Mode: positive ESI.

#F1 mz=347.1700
dominant [above 60% of base peak]:
111.0441 [C6H7O2+], 129.0547, 201.1122 [C10H17O4+]
major [25-60%]:
101.0598 [C5H9O2+], 147.0652
minor [5-25%]:
83.0493 [C5H7O+], 183.1017 [C10H15O3+]
Assignment: Composition C16H27O8+; not identified further. Estimated probability 1.00. Elutes at 452 s.

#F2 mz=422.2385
dominant [above 60% of base peak]:
187.0966 [C9H15O4+]
major [25-60%]:
155.0704 [C8H11O3+], 173.0810 [C8H13O4+]
minor [5-25%]:
101.0598 [C5H9O2+], 111.0441 [C6H7O2+], 115.0390 [C5H7O3+], 129.0546, 245.1386 [C12H21O5+]
trace [below 5%]:
83.0493, 99.0806, 115.0754, 127.0754, 133.0496, 143.0704 [C7H11O3+], 147.0652, 161.0810 [C7H13O4+], 183.1020, 201.1121 [C10H17O4+], 215.1278, 373.1860, 387.2054
Assignment: Ion C19H36NO9+, likely [M+NH4]+ of C19H32O9; structure open. Estimated probability 0.98. Elutes at 476 s.

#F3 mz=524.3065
dominant [above 60% of base peak]:
111.0441 [C6H7O2+], 129.0547, 147.0653, 155.0704 [C8H11O3+], 173.0810 [C8H13O4+], 201.1122 [C10H17O4+], 217.1073 [C10H17O5+], 417.2123
major [25-60%]:
101.0598 [C5H9O2+], 183.1017 [C10H15O3+]
minor [5-25%]:
83.0493 [C5H7O+], 199.0965 [C10H15O4+], 227.1274 [C12H19O4+], 245.1383 [C12H21O5+], 329.1598, 345.1548, 373.1861, 401.2172
trace [below 5%]:
85.0649, 89.0598, 99.0441, 107.0856, 127.0754, 143.0701, 149.0966, 187.0963, 219.1225, 235.1178, 255.1590, 273.1696, 289.1653, 307.1749, 311.1490, 327.1434, 435.2225, 445.2431
Assignment: Ion C24H46NO11+, likely [M+NH4]+ of C24H42O11; structure open. Estimated probability 0.96. Elutes at 458 s.

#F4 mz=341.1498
dominant [above 60% of base peak]:
132.0445 [C8H6NO+], 150.0551 [C8H8NO2+]
major [25-60%]:
106.0652 [C7H8N+], 341.1500 [C19H21N2O4+ (precursor)]
minor [5-25%]:
160.1122 [C11H14N+]
trace [below 5%]:
95.0492, 109.0649, 123.0805, 204.1019, 225.1029, 255.1133, 269.0922 [C15H13N2O3+ (C4H8O lost)], 281.0924, 291.1954, 297.1598
Assignment: Ion C19H21N2O4+, likely [M+H]+ of C19H20N2O4; structure open. Class: Benzene and substituted derivatives. Estimated probability 0.76. Elutes at 468 s.

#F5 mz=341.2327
dominant [above 60% of base peak]:
291.1957 [C18H27O3+ (CH6O2 lost)]
major [25-60%]:
123.0805 [C8H11O+], 149.0963 [C10H13O+], 273.1851 [C18H25O2+ (CH8O3 lost)]
minor [5-25%]:
81.0701 [C6H9+], 93.0700 [C7H9+], 95.0856 [C7H11+], 97.1012 [C7H13+], 99.0805 [C6H11O+], 107.0492 [C7H7O+], 107.0856 [C8H11+], 109.0649 [C7H9O+], 119.0856 [C9H11+], 121.0648 [C8H9O+], 125.0962 [C8H13O+], 131.0856 [C10H11+], 132.0445, 135.0806 [C9H11O+], 145.1014 [C11H13+], 157.1014 [C12H13+], 161.0963 [C11H13O+], 163.1118 [C11H15O+], 175.1119 [C12H15O+], 201.1274, 203.1274 [C10H19O4+], 217.1591, 219.1381, 255.1747 [C18H23O+ (CH10O4 lost)], 305.2113 [C19H29O3+ (2 H2O lost)]
trace [below 5%]:
79.0545 [C6H7+], 105.0699 [C8H9+], 121.1013 [C9H13+], 133.1013 [C10H13+], 147.0805, 159.1171 [C12H15+], 199.1482
Assignment: Ion C19H33O5+, likely [M+H]+ of C19H32O5; structure open. Estimated probability 0.97. Elutes at 457 s.

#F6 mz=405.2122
dominant [above 60% of base peak]:
187.0966 [C9H15O4+]
major [25-60%]:
155.0704 [C8H11O3+], 173.0810 [C8H13O4+]
minor [5-25%]:
83.0493 [C5H7O+], 101.0598 [C5H9O2+], 111.0441 [C6H7O2+], 129.0547, 143.0704 [C7H11O3+], 245.1386 [C12H21O5+]
trace [below 5%]:
89.0235, 99.0806, 103.0390, 115.0755, 127.0755, 147.0654, 161.0810, 183.1020, 215.1280, 373.1859, 387.2029
Assignment: Ion C19H33O9+, likely [M+H]+ of C19H32O9; structure open. Estimated probability 0.97. Elutes at 473 s.

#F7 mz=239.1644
dominant [above 60% of base peak]:
137.0962 [C9H13O+], 211.1694 [C13H23O2+ (CO lost)]
major [25-60%]:
105.0336 [C7H5O+], 163.0755, 183.1017 [C10H15O3+ (C4H8 lost)], 193.1588 [C13H21O+ (CH2O2 lost)], 239.1643 [C14H23O3+ (precursor)]
minor [5-25%]:
95.0492 [C6H7O+], 95.0856 [C7H11+], 107.0856 [C8H11+], 109.1013 [C8H13+], 113.0961 [C7H13O+], 119.0856 [C9H11+], 125.0962 [C8H13O+], 133.1013 [C10H13+], 135.1169 [C10H15+], 151.1119 [C10H15O+ (C4H8O2 lost)], 153.0912 [C9H13O2+ (C5H10O lost)], 175.1483 [C13H19+ (CH2O2 + H2O lost)], 197.1173 [C11H17O3+ (C3H6 lost)], 221.1535 [C14H21O2+ (H2O lost)]
trace [below 5%]:
81.0701, 83.0493, 93.0699, 111.0805, 121.1012, 123.0805, 123.1169, 135.0806, 139.1118, 151.1483 [C11H19+ (C3H4O3 lost)], 155.1067, 165.0910, 169.1587, 179.1069 [C11H15O2+ (C3H8O lost)], 221.1179
Assignment: Composition C14H23O3+; not identified further. Estimated probability 0.99. Elutes at 464 s.

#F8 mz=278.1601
dominant [above 60% of base peak]:
101.0597 [C5H9O2+], 111.0440 [C6H7O2+]
major [25-60%]:
115.0753 [C6H11O2+], 143.0703 [C7H11O3+], 161.0808 [C7H13O4+]
minor [5-25%]:
83.0493 [C5H7O+], 97.0648 [C6H9O+], 129.0546, 229.1071 [C11H17O5+ (CH7NO lost)], 247.1176 [C11H19O6+ (CH5N lost)], 261.1332 [C12H21O6+ (NH3 lost)]
trace [below 5%]:
147.0651, 215.1277
Assignment: Composition C12H24NO6+; not identified further. Estimated probability 1.00. Elutes at 466 s.

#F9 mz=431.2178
dominant [above 60% of base peak]:
106.0652 [C7H8N+], 132.0444 [C8H6NO+]
major [25-60%]:
225.1024 [C14H13N2O+], 269.0922 [C15H13N2O3+]
minor [5-25%]:
150.0550 [C8H8NO2+]
trace [below 5%]:
199.1232, 243.1130 [C14H15N2O2+], 251.0818, 287.1028
Assignment: Ion C23H31N2O6+, likely [M+H]+ of C23H30N2O6; structure open. Class: Benzene and substituted derivatives. Estimated probability 0.98. Elutes at 452 s.
Possible structures for C23H30N2O6 [M+H]+ (probability): O=C(Nc1ccc(Cc2ccc(NC(=O)OCCCCO)cc2)cc1)OCCCCO, p=21% | something else, p=79%

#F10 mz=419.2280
dominant [above 60% of base peak]:
111.0442 [C6H7O2+], 129.0547, 201.1123 [C10H17O4+]
major [25-60%]:
101.0598 [C5H9O2+], 147.0653
minor [5-25%]:
83.0493 [C5H7O+], 183.1018 [C10H15O3+], 202.1156, 402.2210
trace [below 5%]:
112.0474, 130.0581, 148.0685, 184.1052, 255.1593 [C14H23O4+], 311.1494, 329.1598 [C16H25O7+ (C4H10O2 lost)], 330.1636, 401.2179 [C20H33O8+ (H2O lost)]
Assignment: [M+H]+ of C20H34O9. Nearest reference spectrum (AA-BD)2 linear, O=C(O)CCCCC(=O)OCCCCOC(=O)CCCCC(=O)OCCCCO; the fit is partial, so an isomer is as likely. Elutes at 464 s.

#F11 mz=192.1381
dominant [above 60% of base peak]:
119.0492 [C8H7O+ (piece *C(=O)c1cccc(C)c1)], 192.1383 [C12H18NO+ (precursor)]
minor [5-25%]:
100.0757 [C5H10NO+ (piece *C(=O)N(CC)CC)]
trace [below 5%]:
91.0542, 109.0648
Assignment: C12H17NO, seen as [M+H]+; assigned to DEET, CCN(CC)C(=O)c1cccc(C)c1. Class: Benzene and substituted derivatives. Estimated probability 0.94. Elutes at 451 s.
Possible structures for C12H17NO [M+H]+ (probability): DEET, CCN(CC)C(=O)c1cccc(C)c1, p=94% | something else, p=6%

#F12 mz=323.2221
dominant [above 60% of base peak]:
109.0650 [C7H9O+]
major [25-60%]:
81.0701 [C6H9+], 93.0700 [C7H9+], 95.0493 [C6H7O+], 119.0855 [C9H11+], 121.1014 [C9H13+], 123.0805 [C8H11O+], 133.1014 [C10H13+], 145.1013 [C11H13+], 159.1169 [C12H15+], 291.1960 [C18H27O3+ (CH4O lost)], 305.1750, 305.2115 [C19H29O3+ (H2O lost)]
minor [5-25%]:
95.0857 [C7H11+], 107.0855 [C8H11+], 121.0649 [C8H9O+], 131.0855 [C10H11+], 135.0805 [C9H11O+], 149.0963 [C10H13O+], 157.1014 [C12H13+], 161.0962 [C11H13O+], 171.1168 [C13H15+], 173.1328 [C13H17+], 177.1274 [C12H17O+], 179.1433 [C12H19O+], 185.1327, 187.1119, 189.1274 [C13H17O+], 201.1276, 217.1232, 219.1382 [C14H19O2+], 245.1533 [C16H21O2+ (C3H10O2 lost)], 259.1691 [C17H23O2+ (C2H8O2 lost)], 273.1855 [C18H25O2+ (CH6O2 lost)], 287.1641, 323.2206 [C19H31O4+ (precursor)]
Assignment: Composition C19H31O4+; not identified further. Estimated probability 1.00. Elutes at 466 s.

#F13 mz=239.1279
dominant [above 60% of base peak]:
105.0336 [C7H5O+], 163.0755 [C10H11O2+ (C3H8O2 lost)]
minor [5-25%]:
137.0962 [C9H13O+], 183.1017 [C10H15O3+ (C3H4O lost)], 193.1588, 211.1694
trace [below 5%]:
83.0493, 91.0543, 93.0700, 95.0492, 95.0856, 107.0855, 109.1013, 117.0911, 119.0856, 123.0441, 123.0804, 125.0961, 133.1013, 135.1168, 151.1117, 153.0910, 175.1483, 179.1066, 197.1174, 221.1174, 221.1531, 239.1276 [C13H19O4+ (precursor)]
Assignment: Ion C13H19O4+, likely [M+H]+ of C13H18O4; structure open. Class: Benzene and substituted derivatives. Estimated probability 0.95. Elutes at 462 s.

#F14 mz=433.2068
dominant [above 60% of base peak]:
155.0703 [C8H11O3+]
minor [5-25%]:
83.0493 [C5H7O+], 111.0441 [C6H7O2+], 127.0754 [C7H11O2+], 173.0809 [C8H13O4+], 217.1072 [C10H17O5+], 389.1809 [C18H29O9+ (C2H4O lost)], 433.2071 [C20H33O10+ (precursor)]
trace [below 5%]:
83.0857, 89.0234, 101.0598, 113.0597, 129.0546, 137.0599, 199.0964, 261.1334, 345.1547
Assignment: Composition C20H33O10+; not identified further. Class: Carboxylic acids and derivatives. Estimated probability 0.94. Elutes at 456 s.

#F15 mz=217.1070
dominant [above 60% of base peak]:
155.0704 [C8H11O3+ (C2H6O2 lost)]
major [25-60%]:
111.0442 [C6H7O2+], 217.1070 [C10H17O5+ (precursor)]
minor [5-25%]:
83.0494 [C5H7O+], 83.0857 [C6H11+], 101.0598 [C5H9O2+], 127.0754 [C7H11O2+ (C3H6O3 lost)], 129.0547, 173.0811 [C8H13O4+ (C2H4O lost)], 199.0963 [C10H15O4+ (H2O lost)]
trace [below 5%]:
85.0650 [C5H9O+], 87.0442 [C4H7O2+], 89.0235 [C3H5O3+], 89.0598, 99.0443, 111.0805, 113.0598, 137.0599, 143.0854, 150.0995, 157.1017, 159.1171, 171.1171
Assignment: Composition C10H17O5+; not identified further. Estimated probability 0.99. Elutes at 459 s.

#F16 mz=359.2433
dominant [above 60% of base peak]:
291.1956 [C18H27O3+ (CH8O3 lost)]
major [25-60%]:
95.0492 [C6H7O+], 109.0649 [C7H9O+], 123.0805 [C8H11O+], 251.1643, 273.1852 [C18H25O2+ (CH10O4 lost)], 305.2113 [C19H29O3+ (3 H2O lost)]
minor [5-25%]:
79.0545 [C6H7+], 81.0701 [C6H9+], 93.0700 [C7H9+], 95.0856 [C7H11+], 105.0699 [C8H9+], 107.0856 [C8H11+], 119.0856 [C9H11+], 121.0648 [C8H9O+], 121.1012 [C9H13+], 125.0962 [C8H13O+], 131.0856 [C10H11+], 133.1012 [C10H13+], 135.0805 [C9H11O+], 135.1169 [C10H15+], 137.0962 [C9H13O+], 139.1118 [C9H15O+], 145.1013 [C11H13+], 149.0963 [C10H13O+], 159.1169 [C12H15+], 161.0962 [C11H13O+], 163.1118 [C11H15O+], 173.1326 [C13H17+], 177.1275 [C12H17O+], 201.1276, 219.1382, 221.1538, 237.1464, 255.1758, 323.2224 [C19H31O4+ (2 H2O lost)]
Assignment: Ion C19H35O6+, likely [M+H]+ of C19H34O6; structure open. Class: Fatty Acyls. Estimated probability 0.97. Elutes at 462 s.

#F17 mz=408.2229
dominant [above 60% of base peak]:
111.0442 [C6H7O2+], 143.0704 [C7H11O3+], 145.0497 [C6H9O4+], 161.0811 [C7H13O4+]
major [25-60%]:
99.0442 [C5H7O2+], 115.0754 [C6H11O2+], 129.0547, 215.1281 [C11H19O4+], 217.1073 [C10H17O5+]
minor [5-25%]:
83.0493 [C5H7O+], 97.0649 [C6H9O+], 101.0598 [C5H9O2+], 131.0704 [C6H11O3+], 147.0653, 159.0654 [C7H11O4+], 171.1018 [C9H15O3+], 173.0812 [C8H13O4+], 183.1019 [C10H15O3+], 199.0966 [C10H15O4+], 309.1334 [C16H21O6+ (C2H13NO3 lost)], 327.1442 [C16H23O7+ (C2H11NO2 lost)], 345.1544 [C16H25O8+ (C2H9NO lost)], 359.1718, 373.1925
trace [below 5%]:
113.0597, 117.0548, 127.0391 [C6H7O3+], 134.0965, 192.1383, 201.1121 [C10H17O4+], 231.1223 [C11H19O5+], 233.1384, 299.1479, 355.1913, 391.1705, 391.2126
Assignment: Ion C18H34NO9+, likely [M+NH4]+ of C18H30O9; structure open. Estimated probability 1.00. Elutes at 478 s.

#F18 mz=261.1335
dominant [above 60% of base peak]:
101.0598 [C5H9O2+], 111.0441 [C6H7O2+]
major [25-60%]:
115.0754 [C6H11O2+], 129.0547, 143.0704 [C7H11O3+], 161.0810 [C7H13O4+]
minor [5-25%]:
83.0493 [C5H7O+], 97.0649 [C6H9O+]
trace [below 5%]:
147.0652, 229.1073, 247.1178
Assignment: Ion C12H21O6+, likely [M+H]+ of C12H20O6; structure open. Estimated probability 0.90. Elutes at 466 s.

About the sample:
Source given for the study: environmental samples
Instrument: Q Exactive
Study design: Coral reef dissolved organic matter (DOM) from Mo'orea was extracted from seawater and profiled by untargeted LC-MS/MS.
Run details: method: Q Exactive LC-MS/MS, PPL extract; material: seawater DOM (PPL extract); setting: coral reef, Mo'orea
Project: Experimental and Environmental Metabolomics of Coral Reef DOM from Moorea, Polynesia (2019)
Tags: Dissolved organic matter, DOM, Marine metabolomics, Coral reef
